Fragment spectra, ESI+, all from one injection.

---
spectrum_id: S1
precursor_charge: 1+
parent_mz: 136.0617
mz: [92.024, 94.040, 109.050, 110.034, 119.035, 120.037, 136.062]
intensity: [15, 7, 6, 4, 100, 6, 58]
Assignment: C5H5N5, seen as [M+H]+. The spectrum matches Adenine, c12nc[nH]c1ncnc2N (MSI level 2). (Imidazopyrimidines). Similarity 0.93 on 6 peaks. Eluted at 0.4 min.
Fragment ions: 92.024: C4H2N3+ (loss of CH4N2) | 94.040: C4H4N3+ (loss of CH2N2) | 109.050: C4H5N4+ (loss of HCN) | 119.035: C5H3N4+ (loss of NH3) | 136.062: C5H6N5+ precursor

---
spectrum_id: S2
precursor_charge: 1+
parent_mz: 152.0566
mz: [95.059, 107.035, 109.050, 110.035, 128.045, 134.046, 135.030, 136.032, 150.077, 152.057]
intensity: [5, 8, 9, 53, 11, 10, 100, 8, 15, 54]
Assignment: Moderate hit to guanine, [nH]1c(N)nc(=O)c2[nH]cnc12; C5H5N5O as [M+H]+. The formula is firmer than the structure. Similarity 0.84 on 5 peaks. Eluted at 0.4 min.
Fragment ions: 109.050: C4H5N4+ (loss of HNCO) | 110.035: C4H4N3O+ (loss of CH2N2) | 134.046: C5H4N5+ (loss of H2O) | 135.030: C5H3N4O+ (loss of NH3) | 152.057: C5H6N5O+ precursor

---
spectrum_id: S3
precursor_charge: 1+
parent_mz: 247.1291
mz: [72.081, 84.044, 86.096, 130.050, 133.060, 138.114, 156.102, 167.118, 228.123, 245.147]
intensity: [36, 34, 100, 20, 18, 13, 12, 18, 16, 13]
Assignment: Likely formula C10H18N2O5 ([M+H]+, ion C10H19N2O5+). Confidence 0.98. Eluted at 0.4 min.
Fragment ions: 72.081: C4H10N+ | 84.044: C4H6NO+ | 86.096: C5H12N+ | 130.050: C5H8NO3+ | 133.060: C4H9N2O3+ | 156.102: C8H14NO2+ (loss of C2H5NO3) | 167.118: C9H15N2O+ (loss of CH4O4)

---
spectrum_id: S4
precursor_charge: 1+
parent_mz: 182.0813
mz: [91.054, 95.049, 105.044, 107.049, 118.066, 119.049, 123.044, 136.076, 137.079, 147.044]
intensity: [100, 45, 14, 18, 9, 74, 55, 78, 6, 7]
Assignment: Putatively Tyrosine (C9H11NO3, [M+H]+): c1(O)ccc(CC(N)C(=O)O)cc1. Class: Organic acids and derivatives / Carboxylic acids and derivatives. Eluted at 0.5 min.
Fragment ions: 91.054: C7H7+ benzyl/tropylium | 95.049: C6H7O+ (loss of C3H5NO2) | 107.049: C7H7O+ hydroxybenzyl | 118.066: C8H8N+ (loss of CH2O2 + H2O) | 119.049: C8H7O+ (loss of CH5NO2) | 123.044: C7H7O2+ (loss of C2H5NO) | 136.076: C8H10NO+ tyrosine immonium | 147.044: C9H7O2+ (loss of H2O + NH3)

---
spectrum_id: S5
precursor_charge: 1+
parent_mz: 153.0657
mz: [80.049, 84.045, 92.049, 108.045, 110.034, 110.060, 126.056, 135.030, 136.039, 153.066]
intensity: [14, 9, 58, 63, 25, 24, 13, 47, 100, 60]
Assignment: Best structure, with high confidence: N1-Methyl-2-pyridone-5-carboxamide, Cn1cc(C(N)=O)ccc1=O (C7H8N2O2, [M+H]+). Likely class: Pyridines and derivatives. Confidence 0.93. Eluted at 0.6 min.
Fragment ions: 80.049: C5H6N+ (loss of C2H3NO2) | 84.045: C4H6NO+ (loss of C3H3NO) | 92.049: C6H6N+ (loss of CH3NO2) | 108.045: C6H6NO+ (loss of CH3NO) | 110.060: C6H8NO+ (loss of HNCO) | 126.056: C6H8NO2+ (loss of HCN) | 136.039: C7H6NO2+ (loss of NH3)
Candidates for C7H8N2O2 [M+H]+, with the chance of each: N1-Methyl-2-pyridone-5-carboxamide, Cn1cc(C(N)=O)ccc1=O, p=0.93 | other, p=0.07

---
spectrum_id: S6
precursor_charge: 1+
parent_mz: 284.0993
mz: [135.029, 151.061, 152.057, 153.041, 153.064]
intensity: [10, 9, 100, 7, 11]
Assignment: Likely formula C10H13N5O5 ([M+H]+, ion C10H14N5O5+). Likely class: Purine nucleosides. Confidence 0.98. Eluted at 0.6 min.
Fragment ions: 152.057: C5H6N5O+ | 153.041: C5H5N4O2+
Candidates for C10H13N5O5 [M+H]+, with the chance of each: Guanosine, Nc1nc2c(ncn2C2OC(CO)C(O)C2O)c(=O)[nH]1, p=0.37 | other, p=0.63

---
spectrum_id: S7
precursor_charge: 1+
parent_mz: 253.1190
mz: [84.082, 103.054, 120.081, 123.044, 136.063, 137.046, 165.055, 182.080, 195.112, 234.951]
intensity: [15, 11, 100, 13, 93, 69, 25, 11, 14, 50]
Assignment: Ion formula C12H17N2O4+; adduct and structure open. Confidence 0.95. Eluted at 0.8 min.
Fragment ions: 84.082: C5H10N+ | 103.054: C8H7+ | 120.081: C8H10N+ | 123.044: C7H7O2+ | 165.055: C9H9O3+ (loss of C3H8N2O) | 182.080: C9H12NO3+ (loss of C3H5NO) | 195.112: C10H15N2O2+ (loss of C2H2O2)
Candidates for C12H16N2O4 [M+H]+, with the chance of each: H-Phe-Ser-OH, NC(Cc1ccccc1)C(=O)NC(CO)C(=O)O, p=0.10 | CC(N)C(=O)NC(Cc1ccc(O)cc1)C(=O)O, p=0.03 | other, p=0.87

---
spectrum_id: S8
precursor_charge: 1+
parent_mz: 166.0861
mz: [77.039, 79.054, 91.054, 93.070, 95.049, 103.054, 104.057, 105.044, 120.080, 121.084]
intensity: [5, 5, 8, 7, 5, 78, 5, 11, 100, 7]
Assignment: C9H11NO2, seen as [M+H]+. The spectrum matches Phenylalanine, NC(Cc1ccccc1)C(=O)O (MSI level 2). Belongs to Organic acids and derivatives / Carboxylic acids and derivatives. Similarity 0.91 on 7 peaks. Eluted at 1.0 min.
Fragment ions: 79.054: C6H7+ (loss of C3H5NO2) | 91.054: C7H7+ benzyl/tropylium | 93.070: C7H9+ (loss of C2H3NO2) | 95.049: C6H7O+ (loss of C3H5NO) | 103.054: C8H7+ (loss of CH5NO2) | 120.080: C8H10N+ phenylalanine immonium

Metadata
Organism: Mus musculus
Instrument: maXis
Preparation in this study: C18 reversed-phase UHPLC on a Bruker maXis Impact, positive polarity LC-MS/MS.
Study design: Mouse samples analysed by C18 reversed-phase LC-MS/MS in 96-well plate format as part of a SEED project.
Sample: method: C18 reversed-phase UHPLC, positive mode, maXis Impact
Dataset: SEED - select analysis files
